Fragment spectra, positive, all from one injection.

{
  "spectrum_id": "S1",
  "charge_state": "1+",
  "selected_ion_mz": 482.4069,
  "data": [[57.0273, 22], [57.0703, 40, "C4H9+"], [81.0702, 49, "C6H9+"], [89.0598, 1000], [109.1007, 32], [133.0859, 656], [177.1119, 162], [224.2045, 31], [233.7835, 28], [233.8099, 29], [283.1754, 481, "C12H27O7+ (loss of C13H29N)"]]
}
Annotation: C25H56NO7+; most likely C25H52O7 as [M+NH4]+. No structure assigned. Estimated probability 0.93. RT 447 s.
Ranked candidates for C25H52O7 [M+NH4]+: 28% CCCCCCCCCCCCCOCCOCCOCCOCCOCCOCCO | 6% CCCCCCCCCCCC(C)OCCOCCOCCOCCOCCOCCO (in silico) | 66% not listed

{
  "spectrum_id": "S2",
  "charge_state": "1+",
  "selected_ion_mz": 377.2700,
  "data": [[55.0547, 42, "C4H7+"], [57.0703, 66, "C4H9+"], [67.0545, 168, "C5H7+"], [69.0701, 60, "C5H9+"], [71.0856, 41, "C5H11+"], [79.0543, 50, "C6H7+"], [81.0701, 250, "C6H9+"], [83.0858, 64, "C6H11+"], [89.0598, 302], [93.0700, 71, "C7H9+"], [95.0854, 253, "C7H11+"], [97.1014, 51, "C7H13+"], [109.0653, 43, "C7H9O+"], [109.1010, 195, "C8H13+"], [123.1164, 63, "C9H15+"], [133.0861, 76], [135.1161, 46, "C10H15+"], [149.1329, 53, "C11H17+"], [195.1222, 49], [335.1674, 70], [336.1706, 49], [377.2665, 1000, "C23H37O4+ (precursor)"]]
}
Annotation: Level 4: C23H36O4 | [M+H]+. RT 447 s.

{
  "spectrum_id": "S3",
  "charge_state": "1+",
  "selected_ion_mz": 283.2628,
  "data": [[55.0547, 140, "C4H7+"], [57.0703, 94, "C4H9+"], [67.0546, 130, "C5H7+"], [69.0702, 256, "C5H9+"], [71.0494, 91, "C4H7O+"], [71.0858, 63, "C5H11+"], [81.0700, 294, "C6H9+"], [83.0856, 244, "C6H11+"], [85.0648, 64, "C5H9O+ (loss of C13H26O)"], [93.0366, 58], [93.0699, 63, "C7H9+ (loss of C11H26O2)"], [95.0855, 418, "C7H11+ (loss of C11H24O2)"], [97.1012, 139, "C7H13+ (loss of C11H22O2)"], [99.0804, 47, "C6H11O+ (loss of C12H24O)"], [107.0855, 79, "C8H11+ (loss of C10H24O2)"], [109.1012, 243, "C8H13+ (loss of C10H22O2)"], [121.1012, 90, "C9H13+ (loss of C9H22O2)"], [123.1166, 92, "C9H15+ (loss of C9H20O2)"], [135.1166, 88, "C10H15+ (loss of C8H20O2)"], [149.1326, 64, "C11H17+ (loss of C7H18O2)"], [242.2476, 99], [283.2628, 1000, "C18H35O2+ (precursor)"]]
}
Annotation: C18H35O2+; most likely C18H34O2 as [M+H]+. No structure assigned. Estimated probability 0.82. RT 452 s.

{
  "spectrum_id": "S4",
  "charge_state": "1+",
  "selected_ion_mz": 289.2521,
  "data": [[57.0703, 138, "C4H9+"], [67.0547, 229, "C5H7+"], [69.0701, 130, "C5H9+"], [79.0544, 130, "C6H7+"], [81.0701, 300, "C6H9+"], [90.9767, 354], [93.0699, 381, "C7H9+ (loss of C13H24O)"], [95.0858, 383, "C7H11+ (loss of C13H22O)"], [107.0856, 345, "C8H11+ (loss of C12H22O)"], [109.1013, 200, "C8H13+ (loss of C12H20O)"], [121.1013, 407, "C9H13+ (loss of C11H20O)"], [123.1169, 123, "C9H15+ (loss of C11H18O)"], [131.0856, 157, "C10H11+ (loss of C10H22O)"], [133.1010, 132, "C10H13+ (loss of C10H20O)"], [135.1168, 409, "C10H15+ (loss of C10H18O)"], [145.1009, 74, "C11H13+ (loss of C9H20O)"], [147.1166, 129, "C11H15+ (loss of C9H18O)"], [149.1323, 75, "C11H17+ (loss of C9H16O)"], [191.1795, 132, "C14H23+ (loss of C6H10O)"], [267.0584, 366], [271.2413, 284, "C20H31+ (loss of H2O)"], [289.2523, 1000, "C20H33O+ (precursor)"]]
}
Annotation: The ion is C20H33O+. Class: Fatty Acyls. Estimated probability 1.00. RT 454 s.

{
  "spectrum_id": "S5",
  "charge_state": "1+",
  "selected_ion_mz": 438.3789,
  "data": [[57.0704, 282, "C4H9+"], [69.0701, 21], [71.0858, 299, "C5H11+"], [73.0651, 22], [81.0701, 26], [83.0855, 33], [85.1013, 208, "C6H13+"], [89.0598, 1000], [95.0853, 22], [97.1012, 24], [130.0862, 22], [133.0858, 493], [151.0964, 23], [177.1118, 106], [213.0654, 28], [239.1489, 207, "C10H23O6+ (loss of C13H29N)"], [421.3515, 91, "C23H49O6+ (loss of NH3)"]]
}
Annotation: C23H52NO6+; most likely C23H48O6 as [M+NH4]+. No structure assigned. Class: Organooxygen compounds. Estimated probability 0.99. RT 454 s.
Ranked candidates for C23H48O6 [M+NH4]+: 30% 2-[2-[2-[2-(2-tridecoxyethoxy)ethoxy]ethoxy]ethoxy]ethanol, CCCCCCCCCCCCCOCCOCCOCCOCCOCCO | 70% not listed

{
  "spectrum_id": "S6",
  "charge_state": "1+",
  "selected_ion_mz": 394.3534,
  "data": [[55.0548, 62, "C4H7+"], [57.0704, 317, "C4H9+"], [67.0546, 215, "C5H7+"], [69.0701, 198, "C5H9+"], [71.0859, 335, "C5H11+"], [79.0544, 59, "C6H7+"], [81.0701, 177, "C6H9+"], [83.0854, 56, "C6H11+"], [85.1012, 166, "C6H13+"], [89.0597, 1000], [93.0700, 100, "C7H9+"], [95.0856, 243, "C7H11+"], [97.1011, 172, "C7H13+"], [107.0854, 64, "C8H11+"], [121.1013, 98, "C9H13+"], [123.1171, 90, "C9H15+"], [133.0860, 366], [135.1171, 77, "C10H15+"], [195.1223, 430, "C8H19O5+ (loss of C13H29N)"], [333.2793, 58], [340.0343, 56], [377.3259, 239, "C21H45O5+ (loss of NH3)"]]
}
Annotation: C21H48NO5+; most likely C21H44O5 as [M+NH4]+. No structure assigned. Class: Organooxygen compounds. Estimated probability 0.93. RT 456 s.
Ranked candidates for C21H44O5 [M+NH4]+: 30% 2-[2-[2-(2-tridecoxyethoxy)ethoxy]ethoxy]ethanol, CCCCCCCCCCCCCOCCOCCOCCOCCO | 5% 2-[2-[2-[2-(11-methyldodecoxy)ethoxy]ethoxy]ethoxy]ethanol, CC(C)CCCCCCCCCCOCCOCCOCCOCCO | 65% not listed

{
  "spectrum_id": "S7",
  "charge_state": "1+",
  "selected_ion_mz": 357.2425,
  "data": [[67.0546, 1000, "C5H7+"], [69.0703, 170, "C5H9+"], [79.0544, 168, "C6H7+"], [81.0701, 313, "C6H9+"], [91.0542, 188, "C7H7+"], [93.0698, 352, "C7H9+"], [95.0856, 460, "C7H11+"], [105.0699, 244, "C8H9+"], [107.0858, 92, "C8H11+"], [109.1011, 553, "C8H13+"], [117.0699, 89, "C9H9+"], [119.0854, 153, "C9H11+"], [121.1014, 88, "C9H13+"], [129.0697, 155, "C10H9+"], [131.0852, 281, "C10H11+"], [143.0858, 149, "C11H11+"], [145.1013, 293, "C11H13+"], [147.0805, 164, "C10H11O+"], [169.1011, 178, "C13H13+ (loss of C10H20O3)"], [173.0962, 209, "C12H13O+ (loss of C11H20O2)"], [189.1274, 89, "C13H17O+ (loss of C10H16O2)"], [357.2404, 226, "C23H33O3+ (precursor)"]]
}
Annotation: Ion formula probably C23H33O3+. Estimated probability 0.74. RT 457 s.

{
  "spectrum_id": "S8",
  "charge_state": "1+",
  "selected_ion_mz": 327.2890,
  "data": [[55.0547, 156, "C4H7+"], [57.0704, 172, "C4H9+"], [67.0545, 296, "C5H7+"], [69.0702, 427, "C5H9+"], [71.0858, 132, "C5H11+"], [81.0700, 610, "C6H9+"], [83.0856, 617, "C6H11+"], [85.1012, 110, "C6H13+"], [93.0699, 91, "C7H9+"], [95.0855, 1000, "C7H11+"], [97.1012, 548, "C7H13+"], [109.1011, 669, "C8H13+"], [111.1168, 263, "C8H15+"], [121.1011, 83, "C9H13+"], [123.1169, 280, "C9H15+"], [125.1318, 73, "C9H17+"], [135.1171, 114, "C10H15+ (loss of C10H24O3)"], [137.1324, 141, "C10H17+ (loss of C10H22O3)"], [149.1326, 96, "C11H17+ (loss of C9H22O3)"], [186.2218, 108], [263.2732, 80, "C19H35+ (loss of CH2O2 + H2O)"], [291.2667, 159]]
}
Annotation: The ion is C20H39O3+. Estimated probability 0.99. RT 461 s.

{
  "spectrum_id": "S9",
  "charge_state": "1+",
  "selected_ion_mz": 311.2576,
  "data": [[55.0548, 195, "C4H7+"], [57.0704, 1000, "C4H9+"], [67.0547, 438, "C5H7+"], [69.0703, 408, "C5H9+"], [71.0859, 595, "C5H11+"], [79.0545, 194, "C6H7+"], [81.0701, 696, "C6H9+"], [83.0857, 270, "C6H11+"], [93.0698, 232, "C7H9+"], [95.0856, 677, "C7H11+"], [97.1011, 252, "C7H13+"], [107.0855, 261, "C8H11+"], [109.1012, 583, "C8H13+"], [121.1013, 381, "C9H13+ (loss of C10H22O3)"], [123.1168, 284, "C9H15+ (loss of C10H20O3)"], [127.1119, 588, "C8H15O+ (loss of C11H20O2)"], [135.1167, 508, "C10H15+ (loss of C9H20O3)"], [141.1274, 223, "C9H17O+ (loss of C10H18O2)"], [149.1326, 199, "C11H17+ (loss of C8H18O3)"], [261.2212, 274, "C18H29O+ (loss of CH6O2)"], [270.2788, 604], [279.2319, 754, "C18H31O2+ (loss of CH4O)"]]
}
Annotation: The ion is C19H35O3+. Estimated probability 1.00. RT 464 s.

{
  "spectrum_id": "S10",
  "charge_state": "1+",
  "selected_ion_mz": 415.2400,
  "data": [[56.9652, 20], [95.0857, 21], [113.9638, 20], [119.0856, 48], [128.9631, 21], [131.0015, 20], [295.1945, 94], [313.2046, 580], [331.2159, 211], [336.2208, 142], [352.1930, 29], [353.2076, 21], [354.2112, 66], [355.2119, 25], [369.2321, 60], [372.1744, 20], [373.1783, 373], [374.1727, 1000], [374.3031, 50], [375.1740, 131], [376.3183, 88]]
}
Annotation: No confident match or formula. RT 466 s.

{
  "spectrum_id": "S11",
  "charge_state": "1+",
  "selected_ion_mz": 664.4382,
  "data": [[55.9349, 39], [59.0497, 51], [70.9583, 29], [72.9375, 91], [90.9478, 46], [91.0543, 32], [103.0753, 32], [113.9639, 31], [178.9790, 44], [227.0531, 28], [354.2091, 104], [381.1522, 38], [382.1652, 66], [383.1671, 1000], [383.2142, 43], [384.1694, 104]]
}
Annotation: Unassigned. RT 468 s.

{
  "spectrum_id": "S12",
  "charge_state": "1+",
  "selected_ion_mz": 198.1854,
  "data": [[55.0548, 319, "C4H7+ (loss of C8H17NO)"], [57.0704, 304, "C4H9+ (loss of C8H15NO)"], [69.0703, 455, "C5H9+ (loss of C7H15NO)"], [81.0701, 334, "C6H9+ (loss of C6H15NO)"], [83.0857, 1000, "C6H11+ (loss of C6H13NO)"], [91.0543, 171, "C7H7+ (loss of C5H17NO)"], [93.0699, 156, "C7H9+ (loss of C5H15NO)"], [95.0856, 257, "C7H11+ (loss of C5H13NO)"], [97.0649, 238, "C6H9O+ (loss of C6H15N)"], [97.1012, 624, "C7H13+ (loss of C5H11NO)"], [100.0757, 297, "C5H10NO+ (loss of C7H14)"], [107.0856, 367, "C8H11+ (loss of C4H13NO)"], [111.0805, 247, "C7H11O+ (loss of C5H13N)"], [114.0914, 269, "C6H12NO+ (loss of C6H12)"], [115.9642, 681], [121.1012, 254, "C9H13+ (loss of C3H11NO)"], [125.0962, 183, "C8H13O+ (loss of C4H11N)"], [128.1070, 159, "C7H14NO+ (loss of C5H10)"], [133.9753, 160], [163.1482, 868, "C12H19+ (loss of H2O + NH3)"], [181.1588, 475, "C12H21O+ (loss of NH3)"], [198.1853, 813, "C12H24NO+ (precursor)"]]
}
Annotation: The ion is C12H24NO+. Class: Fatty Acyls. Estimated probability 1.00. RT 468 s.
Ranked candidates for C12H25NO2 [M+H-H2O]+: 7% 3-hydroxydodecanamide, CCCCCCCCCC(O)CC(N)=O | 3% CCCCCCC(O)CCCCC(N)=O (in silico) | 90% not listed

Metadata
Organism: Mus musculus
MS platform: Q Exactive
Preparation in this study: Serum extracted with methanol-water (4:1), with sulfonamide internal standards; reverse-phase C18 LC, Q Exactive, positive electrospray.
Treatment: sleep deprivation
Material: serum
Extract: methanol-water (4:1)
Method: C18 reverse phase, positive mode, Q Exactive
Strain: C57BL/6N
Project: ONR Primary - plasma
MassIVE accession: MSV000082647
